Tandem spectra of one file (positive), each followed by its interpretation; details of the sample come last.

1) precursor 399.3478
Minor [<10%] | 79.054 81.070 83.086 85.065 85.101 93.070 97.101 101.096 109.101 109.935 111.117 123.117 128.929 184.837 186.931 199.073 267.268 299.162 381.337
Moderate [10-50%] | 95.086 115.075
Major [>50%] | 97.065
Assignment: Fragment formulas: 115.075 C6H11O2+, 97.065 C6H9O+. C24H47O4+ fits the precursor and fragments; [M+H]+ of C24H46O4. Structure not assigned. Eluted at 464 s.

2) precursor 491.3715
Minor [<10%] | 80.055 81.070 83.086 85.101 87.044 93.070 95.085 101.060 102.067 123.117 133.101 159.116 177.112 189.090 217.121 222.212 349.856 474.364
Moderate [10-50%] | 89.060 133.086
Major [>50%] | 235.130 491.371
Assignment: C28H52NaO5+; most likely C28H52O5 as [M+Na]+. No structure assigned. (p = 0.94). Eluted at 493 s.

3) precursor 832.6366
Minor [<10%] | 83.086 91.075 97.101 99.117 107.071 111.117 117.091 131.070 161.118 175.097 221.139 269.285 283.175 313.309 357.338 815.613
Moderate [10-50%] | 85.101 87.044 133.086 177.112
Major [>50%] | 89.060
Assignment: Assigned ions: 177.112 C8H17O4+, 133.086 C6H13O3+, 89.060 C4H9O2+, 85.101 C6H13+. C42H90NO14+; most likely C42H86O14 as [M+NH4]+. No structure assigned. (p = 0.96). Eluted at 464 s.
Possible structures for C42H86O14 [M+NH4]+ (probability): 0.30 CCCCCCCCCCCCCCCCOCCOCCOCCOCCOCCOCCOCCOCCOCCOCCOCCOCCOCCO; 0.70 none of these

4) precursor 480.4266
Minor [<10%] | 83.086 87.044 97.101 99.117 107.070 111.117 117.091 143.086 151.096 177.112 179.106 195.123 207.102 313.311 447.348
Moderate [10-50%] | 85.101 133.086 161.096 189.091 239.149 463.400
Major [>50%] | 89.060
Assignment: Peaks explained: 463.400 C26H55O6+, 161.096 C11H13O+. C26H58NO6+; most likely C26H54O6 as [M+NH4]+. No structure assigned. Class: Organooxygen compounds. (p = 0.95). Eluted at 485 s.
Possible structures for C26H54O6 [M+NH4]+ (probability): 0.48 2-[2-[2-[2-(2-hexadecoxyethoxy)ethoxy]ethoxy]ethoxy]ethanol, CCCCCCCCCCCCCCCCOCCOCCOCCOCCOCCO; 0.52 none of these

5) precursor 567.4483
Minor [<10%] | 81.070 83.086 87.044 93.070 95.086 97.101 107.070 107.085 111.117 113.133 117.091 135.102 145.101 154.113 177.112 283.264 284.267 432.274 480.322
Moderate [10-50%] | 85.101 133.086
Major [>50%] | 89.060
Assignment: Composition C30H63O9+; not identified further. Class: Organooxygen compounds. (p = 0.98). Eluted at 434 s.

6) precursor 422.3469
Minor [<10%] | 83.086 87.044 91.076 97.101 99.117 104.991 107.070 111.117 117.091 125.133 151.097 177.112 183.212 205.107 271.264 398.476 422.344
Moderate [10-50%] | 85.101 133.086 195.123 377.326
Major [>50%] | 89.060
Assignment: Main product ions: 377.326 C21H45O5+, 195.123 C8H19O5+, 107.070 C4H11O3+, 85.101 C6H13+. C22H48NO6+; most likely C22H44O6 as [M+NH4]+. No structure assigned. (p = 0.92). Eluted at 451 s.
Possible structures for C22H44O6 [M+NH4]+ (probability): 0.12 CCCCCCCCCCCCCOCCOCCOCCOCCOC=O (in silico); 0.88 none of these

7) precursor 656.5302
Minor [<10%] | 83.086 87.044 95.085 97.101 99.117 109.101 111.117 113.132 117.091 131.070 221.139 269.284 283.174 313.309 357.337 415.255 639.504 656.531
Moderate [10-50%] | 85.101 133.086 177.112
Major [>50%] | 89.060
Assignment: Assigned ions: 639.504 C34H71O10+, 313.309 C20H41O2+, 117.091 C6H13O2+, 97.101 C7H13+, 87.044 C4H7O2+, 85.101 C6H13+. Composition C34H74NO10+; not identified further. Class: Organooxygen compounds. (p = 1.00). Eluted at 499 s.

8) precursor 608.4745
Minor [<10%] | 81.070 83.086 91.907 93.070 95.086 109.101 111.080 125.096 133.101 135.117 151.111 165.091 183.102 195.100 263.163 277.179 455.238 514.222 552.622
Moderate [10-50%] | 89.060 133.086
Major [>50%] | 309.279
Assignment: Main product ions: 309.279 C20H37O2+, 95.086 C7H11+, 93.070 C7H9+, 83.086 C6H11+. C32H66NO9+; most likely C32H62O9 as [M+NH4]+. No structure assigned. Class: Fatty Acyls. (p = 0.91). Eluted at 461 s.
Possible structures for C32H62O9 [M+NH4]+ (probability): 0.21 CCCCCCCCC=CCCCCCCCC(=O)OCCOCCOCCOCCOCCOCCOCCO (in silico); 0.79 none of these

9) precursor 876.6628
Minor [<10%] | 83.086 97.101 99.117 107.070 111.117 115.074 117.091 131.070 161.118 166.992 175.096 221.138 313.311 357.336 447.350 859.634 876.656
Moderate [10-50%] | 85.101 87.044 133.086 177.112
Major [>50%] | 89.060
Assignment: Peaks explained: 133.086 C6H13O3+, 89.060 C4H9O2+. C44H94NO15+; most likely C44H90O15 as [M+NH4]+. No structure assigned. Class: Organooxygen compounds. (p = 0.96). Eluted at 463 s.
Possible structures for C44H90O15 [M+NH4]+ (probability): 0.43 CCCCCCCCCCCCCCCCOCCOCCOCCOCCOCCOCCOCCOCCOCCOCCOCCOCCOCCOCCO; 0.57 none of these

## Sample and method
Organism listed for the study: Homo sapiens
Mass spectrometer: Q Exactive
Preparation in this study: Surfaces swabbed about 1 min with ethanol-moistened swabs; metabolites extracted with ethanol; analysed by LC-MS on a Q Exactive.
Extract: ethanol
Setting: house
Material: surface swab
Study: Homechem LCMS data
Tags: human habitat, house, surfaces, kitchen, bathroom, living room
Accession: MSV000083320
